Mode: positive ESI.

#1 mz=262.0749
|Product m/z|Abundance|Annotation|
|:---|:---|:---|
|58.0657|9|C3H8N+|
|80.9516|4||
|90.9769|18||
|95.0856|4|C7H11+|
|99.0806|6|C6H11O+|
|113.0600|5|C6H9O2+|
|113.0922|4||
|121.8442|4||
|123.0813|4||
|127.0757|4||
|128.0533|6|C6H10NS+|
|170.0816|100|C8H12NO3+ (loss of C2H4O2S)|
|171.0849|12||
|174.0587|17|C7H12NO2S+ (loss of C3H4O3)|
|202.0539|29|C8H12NO3S+ (loss of C2H4O2)|
|203.0574|4||
|216.0695|41|C9H14NO3S+ (loss of CH2O2)|
|262.0746|12|C10H16NO5S+ precursor|
Result: Ion C10H16NO5S+; neutral C10H15NO5S, RDBE 4; structure open. Eluted at 4.2 min.

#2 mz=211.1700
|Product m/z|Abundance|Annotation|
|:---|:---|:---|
|55.0548|25|C4H7+|
|67.0547|30|C5H7+|
|69.0703|30|C5H9+|
|80.9482|46||
|81.0702|48|C6H9+|
|83.0858|37|C6H11+|
|88.9527|38||
|93.0701|24|C7H9+|
|95.0858|100|C7H11+|
|96.0810|28||
|107.0857|28|C8H11+|
|109.1015|34|C8H13+|
|119.0860|41||
|141.1393|47||
|149.1328|24|C11H17+ (loss of C2H6O2)|
|170.1909|27||
|175.1488|36|C13H19+ (loss of 2 H2O)|
|193.1596|24|C13H21O+ (loss of H2O)|
Result: The ion is C13H23O2+. Eluted at 5.2 min.

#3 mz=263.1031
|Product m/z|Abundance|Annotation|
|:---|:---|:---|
|101.0600|3||
|109.0651|2||
|121.0651|2||
|123.0808|2||
|130.0503|12|C5H8NO3+|
|149.0601|6|C9H9O2+|
|157.0761|9|C10H9N2+|
|160.0760|100|C10H10NO+|
|161.0793|3||
|169.0865|9|C9H13O3+ (loss of C4H2N2O)|
|170.0896|2||
|175.0871|6|C10H11N2O+ (loss of C3H4O3)|
|201.1030|3||
|202.0871|5|C12H12NO2+ (loss of CH3NO2)|
|203.0823|3||
|219.1132|39|C12H15N2O2+ (loss of CO2)|
|227.1282|3||
|263.1026|2|C13H15N2O4+ precursor|
Result: Ion C13H15N2O4+, likely [M+H]+ of C13H14N2O4; structure open. Eluted at 3.2 min.
Possible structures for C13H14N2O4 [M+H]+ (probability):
- O=C(O)CC(=O)NCCc1c[nH]c2ccc(O)cc12 (in silico) 5%
- 2-acetamido-3-(5-hydroxy-1H-indol-3-yl)propanoic acid, CC(=O)NC(Cc1c[nH]c2ccc(O)cc12)C(=O)O 5%
- something else 90%

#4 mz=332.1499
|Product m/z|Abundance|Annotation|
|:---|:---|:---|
|69.0704|6|C5H9+|
|80.9482|9||
|81.0702|6|C6H9+|
|105.0337|9|C7H5O+ benzoyl|
|113.0599|6|C6H9O2+|
|128.9540|17||
|149.0601|100|C9H9O2+ (*CCOC(=O)c1ccccc1)|
|150.0636|16||
|269.2599|6||
|296.2299|13||
Result: Diethylene glycol dibenzoate, O=C(OCCOCCOC(=O)c1ccccc1)c1ccccc1; C18H18O5, [M+NH4]+. No standard was run. Likely class: Benzene and substituted derivatives. Eluted at 6.1 min.
Possible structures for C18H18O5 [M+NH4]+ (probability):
- Diethylene glycol dibenzoate, O=C(OCCOCCOC(=O)c1ccccc1)c1ccccc1 94%
- something else 6%

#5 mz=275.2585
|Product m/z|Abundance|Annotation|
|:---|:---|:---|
|57.0704|71|C4H9+|
|59.0497|100|C3H7O+|
|71.0859|63|C5H11+|
|80.9482|71||
|82.9452|21||
|85.1014|46|C6H13+|
|89.0599|29||
|90.9768|16||
|91.8917|19||
|107.0705|35|C4H11O3+|
|118.9719|33||
|140.0686|20||
|157.0501|34||
|165.7933|17||
|237.7461|17||
|262.8893|21||
Result: Ion C16H35O3+, likely [M+H]+ of C16H34O3; structure open. Likely class: Organooxygen compounds. Eluted at 7.1 min.
Possible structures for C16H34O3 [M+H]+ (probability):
- 1-(1-decoxypropan-2-yloxy)propan-2-ol, CCCCCCCCCCOCC(C)OCC(C)O 36%
- 2-(2-dodecoxyethoxy)ethanol, CCCCCCCCCCCCOCCOCCO 8%
- 2-(2-decoxypropoxy)propan-1-ol, CCCCCCCCCCOC(C)COC(C)CO 4%
- something else 52%

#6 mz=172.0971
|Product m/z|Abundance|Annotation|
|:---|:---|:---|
|68.0499|6|C4H6N+|
|72.0811|17|C4H10N+|
|83.0859|5|C6H11+ (loss of C2H3NO3)|
|97.0649|10|C6H9O+ (loss of C2H5NO2)|
|98.0966|8|C6H12N+ (loss of C2H2O3)|
|100.1123|71|C6H14N+ (loss of C2O3)|
|101.1157|6||
|108.0811|7|C7H10N+ (loss of CH2O2 + H2O)|
|113.1077|6||
|126.0918|100|C7H12NO+ (loss of CH2O2)|
|127.0951|7||
|128.1437|16||
|139.0760|8||
|142.1469|19||
|148.9775|8||
|150.0148|9||
|156.1024|6||
|172.0972|42|C8H14NO3+ precursor|
Result: Ion C8H14NO3+, likely [M+H]+ of C8H13NO3; structure open. Likely class: Carboxylic acids and derivatives. Eluted at 3.0 min.

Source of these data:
Source: Rattus norvegicus
Mass spectrometer: Q Exactive
Run details: sex: male
Project: Nicotine Feeding Response Metabolomics
Tags: nicotine, untargetted metabolomics
